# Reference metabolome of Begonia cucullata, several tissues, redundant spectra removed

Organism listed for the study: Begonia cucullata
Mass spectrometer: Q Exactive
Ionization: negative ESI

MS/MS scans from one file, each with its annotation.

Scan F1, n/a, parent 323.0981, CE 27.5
very strong [70-100%]: 59.014 [C2H3O2-]	161.045 [C6H9O5-] | strong [30-70%]: 57.034 [C3H5O-]	71.014 [C3H3O2-]	73.029 [C3H5O2-]	89.024 [C3H5O3-]	99.045 [C5H7O2-]	101.024 [C4H5O3-]	117.019 [C4H5O4-] | medium [10-30%]: 78.959	80.965	113.025 [C5H5O3-]	119.035 [C4H7O4-]	123.045 [C7H7O2-]	125.024 [C6H5O3-]	179.056 [C6H11O6-]	263.077	323.097 [precursor] | weak [0-10%]: 83.014 [C4H3O2-]	85.029 [C4H5O2-]	143.035 [C6H7O4-]	233.066
-> The ion is C12H19O10-. (p = 1.00)

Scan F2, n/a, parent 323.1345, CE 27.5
very strong [70-100%]: 59.014 [C2H3O2-]	323.135 [precursor] | strong [30-70%]: 71.014 [C3H3O2-]	89.024 [C3H5O3-] | medium [10-30%]: 101.024 [C4H5O3-]	113.024 [C5H5O3-]	119.035 [C4H7O4-] | weak [0-10%]: 58.006	70.011	72.993	83.014	85.030 [C4H5O2-]	87.009	95.014 [C5H3O2-]	161.046	161.082	179.056
-> The ion is C13H23O9-. (p = 1.00)

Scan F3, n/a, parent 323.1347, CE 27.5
very strong [70-100%]: 59.014 [C2H3O2-]	323.135 [precursor] | strong [30-70%]: 71.014 [C3H3O2-]	85.030 [C4H5O2-]	89.024 [C3H5O3-] | medium [10-30%]: 101.024 [C4H5O3-]	113.024 [C5H5O3-]	119.035 [C4H7O4-]	161.024 [C9H5O3-] | weak [0-10%]: 55.019 [C3H3O-]	57.034 [C3H5O-]	58.006	70.056	72.993	83.014	95.014 [C5H3O2-]	133.030 [C8H5O2-]	143.034	147.030 [C5H7O5-]	160.016	161.046 [C6H9O5-]	179.056 [C6H11O6-]
-> Ion C13H23O9-, likely [M-H]- of C13H24O9; structure open. (p = 0.94)

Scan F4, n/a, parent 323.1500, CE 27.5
very strong [70-100%]: 237.149 [C14H21O3-] | strong [30-70%]: 281.139 [C15H21O5-]	323.150 [precursor] | medium [10-30%]: 59.014 [C2H3O2-] | weak [0-10%]: 57.035	61.988	71.014	83.050	96.960	123.082	217.123	219.139 [C14H19O2-]	238.153	282.143
-> Ion C17H23O6-, likely [M-H]- of C17H24O6; structure open. (p = 0.97).
Possible structures for C17H24O6 [M-H]- (probability): Chamissonolide, C=C1C(=O)OC2CC(C)C3C(OC(C)=O)CC(O)C3(C)C(O)C12: 0.08; C=C(C(=O)O)C1CC(OC(C)=O)C2(C)CCCC(=C)C2(OO)C1: 0.06; not listed: 0.86

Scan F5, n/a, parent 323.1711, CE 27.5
very strong [70-100%]: 59.014 [C2H3O2-] | weak [0-10%]: 71.014	101.025	263.150 [C12H23O6-]
-> The ion is C14H27O8-. (p = 1.00)

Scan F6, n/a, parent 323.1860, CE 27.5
very strong [70-100%]: 71.050 [C4H7O-] | strong [30-70%]: 95.050 [C6H7O-]	109.066 [C7H9O-]	189.128 [C13H17O-]	249.150 [C15H21O3-]	287.165 [C18H23O3-]	305.176 [C18H25O4-] | medium [10-30%]: 59.014 [C2H3O2-]	69.957	81.034 [C5H5O-]	106.043 [C7H6O-•]	165.092 [C10H13O2-]	205.160 [C14H21O-]	237.149 [C14H21O3-]	243.175 | weak [0-10%]: 83.050 [C5H7O-]	107.050 [C7H7O-]	121.066 [C8H9O-]	149.097 [C10H13O-]	215.108	233.118	323.188 [precursor]
-> The ion is C18H27O5-. Class: Fatty Acyls. (p = 1.00)

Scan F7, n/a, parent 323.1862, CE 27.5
very strong [70-100%]: 209.118 [C12H17O3-]	305.176 [C18H25O4-] | medium [10-30%]: 107.050 [C7H7O-]	153.092 [C9H13O2-]	163.113 [C11H15O-]	197.118 [C11H17O3-]	323.186 [precursor] | weak [0-10%]: 81.035	83.050 [C5H7O-]	97.066	125.060 [C7H9O2-]	125.097 [C8H13O-]	135.082 [C9H11O-]	176.084	185.118	207.102 [C12H15O3-]	210.122	225.113 [C12H17O4-]	261.185	279.196	287.165 [C18H23O3-]	306.179
-> Ion C18H27O5-, likely [M-H]- of C18H28O5; structure open. (p = 0.99).
Possible structures for C18H28O5 [M-H]- (probability): CCC=CCC1(O)C(=O)C=CC1(O)CCCCCCCC(=O)O (in silico): 0.13; not listed: 0.87

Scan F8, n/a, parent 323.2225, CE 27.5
very strong [70-100%]: 125.061 [C7H9O2-]	323.223 [precursor] | strong [30-70%]: 253.145 [C14H21O4-]	254.152 [C14H22O4-•] | medium [10-30%]: 59.014 [C2H3O2-]	97.066 [C6H9O-]	126.069	291.197 [C18H27O3-]	305.212 | weak [0-10%]: 71.014 [C3H3O2-]	95.050 [C6H7O-]	124.053	138.069	165.128 [C11H17O-]	193.123	209.119 [C12H17O3-]	225.148	252.137 [C14H20O4-•]	255.156	273.186 [C18H25O2-]	286.143	305.179
-> Ion C19H31O4-, likely [M-H]- of C19H32O4; structure open. (p = 0.99)

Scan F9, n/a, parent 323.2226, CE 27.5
very strong [70-100%]: 323.223 [precursor] | strong [30-70%]: 197.118 [C11H17O3-] | medium [10-30%]: 213.150 [C12H21O3-]	291.197 [C18H27O3-]	305.211 | weak [0-10%]: 59.014 [C2H3O2-]	61.988	109.066 [C7H9O-]	111.082 [C7H11O-]	151.113 [C10H15O-]	169.123 [C10H17O2-]	181.123 [C11H17O2-]	193.123 [C12H17O2-]	198.122	209.118 [C12H17O3-]	212.142	220.147	225.149	241.144	244.132	263.202 [C17H27O2-]	273.186 [C18H25O2-]
-> Ion C19H31O4-, likely [M-H]- of C19H32O4; structure open. (p = 0.95)

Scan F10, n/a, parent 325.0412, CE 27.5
very strong [70-100%]: 133.014 [C4H5O5-]	234.983 | strong [30-70%]: 59.014 [C2H3O2-]	71.014 [C3H3O2-]	85.030 [C4H5O2-]	87.009 [C3H3O3-]	88.988 [C2HO4-]	96.960	113.024 [C5H5O3-]	115.004 [C4H3O4-]	148.983	157.863 | medium [10-30%]: 70.020	72.993 [C2HO3-]	78.959	92.928	111.009 [C5H3O3-]	125.873	127.001	168.027	191.019	268.874
-> The ion is C10H13O12-. (p = 0.91).
Possible structures for C10H14O12 [M-H]- (probability): O=C(O)C(O)C(OC1OC(C(=O)O)C(O)C(O)C1O)C(=O)O: 0.05; bis[(2R,3S)-2,3,4-trihydroxybutanoyl], O=C(OC(=O)C(O)C(O)CO)C(=O)OC(=O)C(O)C(O)CO: 0.04; O=C(O)C(O)C(O)C(=O)OCCOC(=O)C(O)C(O)C(=O)O: 0.03; not listed: 0.88

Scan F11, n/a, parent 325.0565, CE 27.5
very strong [70-100%]: 101.024 [C4H5O3-]	163.025 [C5H7O6-] | strong [30-70%]: 59.014 [C2H3O2-]	71.014 [C3H3O2-]	72.993 [C2HO3-]	73.029 [C3H5O2-] | medium [10-30%]: 83.014 [C4H3O2-]	135.045 [C8H7O2-]	145.014 [C5H5O5-] | weak [0-10%]: 55.019	85.029 [C4H5O2-]	89.025 [C3H5O3-]	99.009 [C4H3O3-]	109.030 [C6H5O2-]	119.035 [C4H7O4-]	134.037	178.027	179.035 [C9H7O4-]	189.055	233.046 [C12H9O5-]	245.046 [C13H9O5-]	265.130
-> Ion C14H13O9-, likely [M-H]- of C14H14O9; structure open. (p = 1.00)

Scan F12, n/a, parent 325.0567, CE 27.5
very strong [70-100%]: 161.024 [C9H5O3-] | strong [30-70%]: 135.045 [C8H7O2-]	307.046 [C14H11O8-] | medium [10-30%]: 99.009 [C4H3O3-]	133.030 [C8H5O2-]	179.035 [C9H7O4-]	219.030 [C11H7O5-] | weak [0-10%]: 59.014 [C2H3O2-]	71.014 [C3H3O2-]	83.014	87.009 [C3H3O3-]	127.004 [C5H3O4-]	134.037	137.024 [C7H5O3-]	149.061	162.028	163.040 [C9H7O3-]	175.040 [C10H7O3-]	191.035 [C10H7O4-]	245.044	247.025 [C12H7O6-]	308.049
-> Ion C14H13O9-, likely [M-H]- of C14H14O9; structure open. (p = 0.99)

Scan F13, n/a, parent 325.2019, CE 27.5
very strong [70-100%]: 209.118 [C12H17O3-]	307.191 [C18H27O4-] | weak [0-10%]: 69.951	80.027	81.034	83.050 [C5H7O-]	97.066	115.077 [C6H11O2-]	155.107 [C9H15O2-]	163.113 [C11H15O-]	165.129	178.100	191.107	207.102	210.121	289.182	308.195	325.201 [precursor]
-> Ion C18H29O5-, likely [M-H]- of C18H30O5; structure open. Class: Fatty Acyls. (p = 0.94)

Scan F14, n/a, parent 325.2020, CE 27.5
very strong [70-100%]: 209.118 [C12H17O3-]	307.191 [C18H27O4-] | strong [30-70%]: 59.014 [C2H3O2-]	78.959	97.066 [C6H9O-]	181.123 [C11H17O2-] | medium [10-30%]: 71.014 [C3H3O2-]	83.050 [C5H7O-]	93.035 [C6H5O-]	96.970	125.097 [C8H13O-]	151.113 [C10H15O-]	155.108 [C9H15O2-]	163.114 [C11H15O-]	165.128 [C11H17O-]	167.108 [C10H15O2-]	179.108 [C11H15O2-]	183.012	197.118 [C11H17O3-]	247.854	255.232	293.211
-> Ion C18H29O5-, likely [M-H]- of C18H30O5; structure open. (p = 0.92)

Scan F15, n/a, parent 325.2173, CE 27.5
very strong [70-100%]: 149.097 [C10H13O-]	163.113 [C11H15O-]	325.217 [precursor] | strong [30-70%]: 183.012 | weak [0-10%]: 150.101	164.116	184.020	197.027	216.010
-> Ion C22H29O2-, likely [M-H]- of C22H30O2; structure open. (p = 1.00).
Possible structures for C22H30O2 [M-H]- (probability): Cc1cc(Cc2cc(C)cc(C(C)(C)C)c2O)c(O)c(C(C)C)c1: 0.19; Cc1cc(Cc2cccc(C(C)(C)C)c2O)c(O)c(C(C)(C)C)c1: 0.05; Cc1cc(Cc2cc(C(C)(C)C)ccc2O)c(O)c(C(C)(C)C)c1: 0.04; Cc1cc(O)c(C(C)C)cc1Cc1cc(C(C)(C)C)c(O)cc1C: 0.03; Cc1cc(C(C)(C)C)cc(Cc2cc(C(C)(C)C)ccc2O)c1O (in silico): 0.03; not listed: 0.66

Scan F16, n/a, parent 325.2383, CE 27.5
very strong [70-100%]: 325.238 [precursor] | weak [0-10%]: 59.014 [C2H3O2-]	71.013 [C3H3O2-]	101.024 [C4H5O3-]	125.097 [C8H13O-]	163.113 [C11H15O-]	167.108 [C10H15O2-]	181.124 [C11H17O2-]	183.012	197.118 [C11H17O3-]	261.186 [C17H25O2-]	293.214 [C18H29O3-]	307.194	307.225	308.738	309.207 [C18H29O4-]	310.215 [C18H30O4-•]
-> Ion C19H33O4-, likely [M-H]- of C19H34O4; structure open. (p = 0.94)

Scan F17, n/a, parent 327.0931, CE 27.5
very strong [70-100%]: 71.014 [C3H3O2-]	147.030 [C5H7O5-] | strong [30-70%]: 85.029 [C4H5O2-] | medium [10-30%]: 57.034 [C3H5O-]	59.014 [C2H3O2-]	72.993 [C2HO3-]	87.009 [C3H3O3-]	115.004 [C4H3O4-] | weak [0-10%]: 89.024 [C3H5O3-]	93.035 [C6H5O-]	96.960	111.010	129.019 [C5H5O4-]	135.045	148.033	159.045 [C10H7O2-]	159.085	163.040 [C9H7O3-]	165.040	177.056 [C10H9O3-]	207.066	297.061
-> Ion C11H19O11-, likely [M-H]- of C11H20O11; structure open. (p = 0.96).
Possible structures for C11H20O11 [M-H]- (probability): O=C(O)C(O)C(OC1OC(CO)C(O)C(O)C1O)C(O)CO: 0.09; O=C(O)C(O)C(OC1OC(C(O)CO)C(O)C1O)C(O)CO (in silico): 0.03; not listed: 0.88

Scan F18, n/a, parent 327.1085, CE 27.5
very strong [70-100%]: 165.056 [C9H9O3-] | medium [10-30%]: 59.014 [C2H3O2-] | weak [0-10%]: 71.014 [C3H3O2-]	85.030 [C4H5O2-]	93.035	121.029	121.066 [C8H9O-]	135.045	166.059	289.072	327.109 [precursor]
-> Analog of 2-(hydroxymethyl)-6-(3-hydroxy-5-methylphenoxy)oxane-3,4,5-triol (Cc1cc(O)cc(OC2OC(CO)C(O)C(O)C2O)c1); mass difference +42.0106, +C2H2O. 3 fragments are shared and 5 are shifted. Likely C15H20O8, observed as [M-H]-. Probably an acetyl group added; the site is not known. The formula is firmer than the structure.

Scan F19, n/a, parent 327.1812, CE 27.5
very strong [70-100%]: 59.014 [C2H3O2-] | medium [10-30%]: 191.108 [C12H15O2-] | weak [0-10%]: 57.034	61.988	71.014	85.029	121.030 [C7H5O2-]	126.905	135.045	267.159	327.181 [precursor]
-> The ion is C17H27O6-. (p = 1.00)

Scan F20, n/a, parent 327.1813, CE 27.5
very strong [70-100%]: 59.014 [C2H3O2-] | medium [10-30%]: 191.108 [C12H15O2-] | weak [0-10%]: 85.030	176.084	312.101
-> The ion is C17H27O6-. (p = 1.00)
